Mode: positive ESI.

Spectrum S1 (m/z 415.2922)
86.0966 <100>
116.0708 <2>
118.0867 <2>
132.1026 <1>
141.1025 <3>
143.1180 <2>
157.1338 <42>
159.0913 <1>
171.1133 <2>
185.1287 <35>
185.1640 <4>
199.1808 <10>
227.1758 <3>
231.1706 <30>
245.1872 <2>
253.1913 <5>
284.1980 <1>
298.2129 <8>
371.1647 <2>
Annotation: C20H39N4O5+; most likely C20H38N4O5 as [M+H]+. No structure assigned. Estimated probability 1.00. Eluted at 139 s.
Peaks: 298.2129 C15H28N3O3+; 253.1913 C14H25N2O2+; 231.1706 C11H23N2O3+; 199.1808 C11H23N2O+; 185.1287 C9H17N2O2+; 157.1338 C8H17N2O+; 86.0966 C5H12N+

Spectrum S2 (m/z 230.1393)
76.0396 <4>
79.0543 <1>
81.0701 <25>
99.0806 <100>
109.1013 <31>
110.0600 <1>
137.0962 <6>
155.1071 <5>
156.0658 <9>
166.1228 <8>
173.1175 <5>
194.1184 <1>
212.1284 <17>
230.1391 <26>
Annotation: Composition C11H20NO4+; not identified further. Estimated probability 1.00. Eluted at 140 s.
Peaks: 230.1391 C11H20NO4+ precursor; 212.1284 C11H18NO3+; 173.1175 C9H17O3+; 166.1228 C10H16NO+; 156.0658 C7H10NO3+; 155.1071 C9H15O2+; 137.0962 C9H13O+; 109.1013 C8H13+; 99.0806 C6H11O+; 81.0701 C6H9+; 76.0396 C2H6NO2+

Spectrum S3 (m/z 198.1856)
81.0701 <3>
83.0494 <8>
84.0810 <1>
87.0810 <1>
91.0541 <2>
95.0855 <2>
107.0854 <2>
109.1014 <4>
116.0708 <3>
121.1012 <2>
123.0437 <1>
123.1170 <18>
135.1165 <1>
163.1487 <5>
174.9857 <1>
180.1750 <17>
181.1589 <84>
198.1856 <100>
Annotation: Composition C12H24NO+; not identified further. Estimated probability 0.98. Eluted at 141 s.
Peaks: 198.1856 C12H24NO+ precursor; 181.1589 C12H21O+; 180.1750 C12H22N+; 163.1487 C12H19+; 123.1170 C9H15+; 109.1014 C8H13+; 83.0494 C5H7O+

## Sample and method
Sample origin: Mus musculus
Mass spectrometer: Q Exactive
Study design: Fecal metabolomics of mice on normal chow or high-fat diet, given a bile salt hydrolase (BSH) treatment, an inactive BSH control, or a vehicle. The design tests how BSH activity and diet change the fecal metabolome.
Preparation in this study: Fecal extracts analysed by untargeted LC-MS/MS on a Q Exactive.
Medium: high-fat diet
Material: feces
Treatment: BSH active (BSH+)
Title: BSH diet mouse fecal QE
